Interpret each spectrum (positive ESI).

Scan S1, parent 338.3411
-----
55.0544 [553] <C4H7+>
57.0688 [290]
69.0693 [474] <C5H9+>
71.0501 [253]
81.0697 [299] <C6H9+>
82.0667 [252]
83.0853 [999] <C6H11+>
85.1012 [470] <C6H13+>
95.0854 [307] <C7H11+>
97.1003 [406] <C7H13+>
100.0755 [456] <C5H10NO+>
111.0790 [277]
114.0913 [268] <C6H12NO+>
128.1072 [487] <C7H14NO+>
135.1176 [371] <C10H15+>
184.1682 [346]
191.1821 [336]
267.2703 [249]
-----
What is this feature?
Ion formula C22H44NO+; adduct and structure open. Confidence 0.99. Observed at 8.8 min.

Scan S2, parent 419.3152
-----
57.0701 [473] <C4H9+>
71.0854 [999] <C5H11+>
72.0898 [77]
85.1008 [581] <C6H13+>
89.0600 [73]
114.0887 [33]
121.0281 [34]
149.0230 [619] <C8H5O3+>
150.0272 [103]
294.2510 [24]
323.2358 [28]
-----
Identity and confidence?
Level 4: C26H43O4+. Observed at 9.3 min.

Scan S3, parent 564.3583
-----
73.0279 [403] <C3H5O2+>
89.0600 [999] <C4H9O2+>
131.0711 [149] <C6H11O3+>
133.0850 [866] <C6H13O3+>
134.0884 [499]
135.0891 [345]
145.0484 [138]
177.1116 [809] <C8H17O4+>
221.1360 [158]
239.1511 [302] <C13H21NO3+•>
246.1240 [341] <C15H18O3+•>
372.2246 [263] <C15H34NO9+>
415.2480 [275]
465.7492 [149]
478.7201 [134]
547.3253 [602]
547.5513 [162]
564.3563 [217] <C24H54NO13+ precursor>
-----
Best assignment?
Ion formula C24H54NO13+; adduct and structure open. Confidence 0.98. Observed at 14.7 min.

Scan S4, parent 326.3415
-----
57.0697 [29] <C4H9+>
62.0595 [8] <C2H8NO+>
74.0593 [181] <C3H8NO+>
85.1003 [8] <C6H13+>
102.0928 [5]
165.0665 [12]
268.2665 [7]
284.3278 [20]
326.3412 [999] <C21H44NO+ precursor>
-----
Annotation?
Ion C21H44NO+, likely [M+H]+ of C21H43NO; structure open. Confidence 0.92. Observed at 9.4 min.
Ranked candidates for C21H43NO [M+H]+: N-methyl-N-octadecylacetamide, CCCCCCCCCCCCCCCCCCN(C)C(C)=O, p=41%; none of these, p=59%

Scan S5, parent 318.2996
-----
57.0703 [57] <C4H9+>
71.0837 [74]
83.0480 [122]
83.0844 [68]
88.0762 [189] <C4H10NO+>
147.1215 [76]
149.0923 [45]
153.0717 [106]
192.1134 [46]
212.2324 [112]
255.2105 [50]
256.2631 [829] <C16H34NO+ (C2H6O2 lost)>
257.2656 [47]
263.1685 [109]
286.1325 [60]
291.2288 [68]
300.2888 [90] <C18H38NO2+ (H2O lost)>
318.3009 [999] <C18H40NO3+ precursor>
-----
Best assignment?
Ion formula C18H40NO3+; adduct and structure open. Confidence 0.95. Observed at 8.5 min.

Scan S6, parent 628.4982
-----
71.0858 [99] <C5H11+>
89.0592 [999] <C4H9O2+>
97.1006 [168] <C7H13+>
117.0901 [128] <C6H13O2+>
131.0705 [51] <C6H11O3+>
133.0855 [305] <C6H13O3+>
177.1089 [175]
221.1402 [73]
262.1515 [100]
265.1658 [47] <C12H25O6+>
285.2787 [94] <C18H37O2+>
309.1898 [41] <C14H29O7+>
354.2166 [172]
371.2304 [69]
415.2561 [480]
611.4663 [47]
613.4862 [55]
628.5054 [206] <C32H70NO10+ precursor>
-----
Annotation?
Ion C32H70NO10+, likely [M+NH4]+ of C32H66O10; structure open. Confidence 0.90. Observed at 6.3 min.
Ranked candidates for C32H66O10 [M+NH4]+: CCCCCCCCCCCCCCOCCOCCOCCOCCOCCOCCOCCOCCOCCO, p=47%; none of these, p=53%

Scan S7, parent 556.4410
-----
80.0548 [238]
85.1000 [236]
87.0442 [185] <C4H7O2+>
89.0592 [767] <C4H9O2+>
90.0646 [128]
99.1172 [233] <C7H15+>
102.0693 [236]
117.0903 [177] <C6H13O2+>
118.0934 [157]
133.0856 [999] <C6H13O3+>
134.0878 [127]
177.1112 [181] <C8H17O4+>
226.1234 [178]
301.2710 [133]
309.1936 [140]
371.2253 [145] <C16H35O9+>
500.3888 [149]
556.4381 [229] <C28H62NO9+ precursor>
-----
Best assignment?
Ion C28H62NO9+, likely [M+NH4]+ of C28H58O9; structure open. Confidence 1.00. Observed at 6.0 min.
Ranked candidates for C28H58O9 [M+NH4]+: Octaethylene glycol monododecyl ether, CCCCCCCCCCCCOCCOCCOCCOCCOCCOCCOCCOCCO, p=50%; CCCCCCOCCOCCOCCOCCOCCOCCOCCOCCOCCCCCC, p=3%; none of these, p=47%

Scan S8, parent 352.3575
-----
55.0188 [182] <C3H3O+>
55.0549 [164] <C4H7+>
57.0687 [216]
69.0684 [133]
81.0680 [210]
84.0804 [458] <C5H10N+>
86.0967 [999] <C5H12N+>
91.0541 [133] <C7H7+>
145.1039 [109]
339.1160 [43]
-----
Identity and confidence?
Ion C23H46NO+, likely [M+H]+ of C23H45NO; structure open. Confidence 0.93. Observed at 9.9 min.
Ranked candidates for C23H45NO [M+H]+: 1-piperidin-1-yloctadecan-1-one, CCCCCCCCCCCCCCCCCC(=O)N1CCCCC1 (in silico), p=13%; none of these, p=87%

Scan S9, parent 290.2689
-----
57.0704 [58] <C4H9+>
60.0463 [156]
88.0751 [150] <C4H10NO+>
89.0593 [46]
109.0659 [116]
118.0835 [70]
120.0805 [90]
122.0815 [413] <C4H12NO3+>
126.0751 [79]
228.2309 [237] <C14H30NO+ (C2H6O2 lost)>
228.2607 [53]
231.1204 [21]
242.2477 [999] <C15H32NO+ (CH4O2 lost)>
242.8150 [208]
263.0966 [63]
272.2568 [70] <C16H34NO2+ (H2O lost)>
273.2611 [66]
290.2688 [707] <C16H36NO3+ precursor>
-----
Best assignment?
Ion formula C16H36NO3+; adduct and structure open. Confidence 0.95. Observed at 14.4 min.

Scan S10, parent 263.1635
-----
55.0185 [261] <C3H3O+>
65.0388 [131] <C5H5+>
69.0331 [169] <C4H5O+>
77.0377 [527] <C6H5+>
78.0425 [226]
79.0545 [261] <C6H7+>
80.0586 [286]
88.0459 [200]
91.0536 [999] <C7H7+>
93.0696 [225] <C7H9+>
105.0693 [733] <C8H9+>
115.0542 [203] <C9H7+>
116.0637 [220]
117.0710 [155]
128.0612 [261] <C10H8+•>
129.0694 [290] <C10H9+>
145.0636 [260]
146.0727 [161] <C10H10O+•>
-----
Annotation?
Ion formula C16H23O3+; adduct and structure open. Possibly formed in the source. Confidence 0.94. Observed at 5.4 min.

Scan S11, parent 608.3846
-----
69.0678 [38]
89.0594 [824] <C4H9O2+>
133.0857 [589] <C6H13O3+>
135.0994 [353]
161.1176 [212] <C8H17O3+>
175.0964 [147] <C8H15O4+>
178.1147 [289]
183.9212 [113]
221.1375 [999] <C10H21O5+>
267.1771 [601]
310.1897 [45]
486.2916 [176]
593.3564 [340]
-----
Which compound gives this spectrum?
C26H54O14, seen as [M+NH4]+; assigned to HO-PEG13-OH, OCCOCCOCCOCCOCCOCCOCCOCCOCCOCCOCCOCCOCCO. Class: Organooxygen compounds. Confidence 1.00. Observed at 2.0 min.
Ranked candidates for C26H54O14 [M+NH4]+: HO-PEG13-OH, OCCOCCOCCOCCOCCOCCOCCOCCOCCOCCOCCOCCOCCO, p=100%; none of these, p=0%

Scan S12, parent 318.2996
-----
57.0697 [160] <C4H9+>
83.0863 [36] <C6H11+>
88.0748 [180] <C4H10NO+>
89.0718 [51]
102.0904 [91] <C5H12NO+>
151.1478 [53] <C11H19+>
184.1791 [42]
212.2351 [37]
215.1768 [28]
256.2643 [259] <C16H34NO+ (C2H6O2 lost)>
257.2637 [94]
270.2747 [52]
274.2737 [35] <C16H36NO2+ (C2H4O lost)>
282.2594 [63]
300.1927 [45]
300.2886 [99] <C18H38NO2+ (H2O lost)>
303.1380 [37]
318.2983 [999] <C18H40NO3+ precursor>
-----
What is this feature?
Ion formula C18H40NO3+; adduct and structure open. Confidence 0.93. Observed at 8.0 min.

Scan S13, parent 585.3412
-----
87.0445 [58] <C4H7O2+>
89.0600 [180]
127.0525 [40]
133.0843 [47]
151.0937 [75]
161.0598 [45] <C10H9O2+>
177.1147 [108]
207.0981 [69]
217.1222 [999] <C14H17O2+>
218.1261 [286]
219.1288 [56]
261.1457 [100]
265.1704 [24]
277.1004 [33]
283.2607 [77]
371.2278 [43]
506.2631 [42]
545.2386 [40]
-----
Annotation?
Ion formula C34H49O8+; adduct and structure open. This ion alone may not settle the call. Confidence 0.90. Observed at 5.4 min.

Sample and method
Organism: Tunicata
MS platform: 6545 Q-TOF LC/MS
Preparation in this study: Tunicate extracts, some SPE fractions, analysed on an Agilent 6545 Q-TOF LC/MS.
Material: tunicate
Method: Agilent 6545 Q-TOF LC/MS
Study: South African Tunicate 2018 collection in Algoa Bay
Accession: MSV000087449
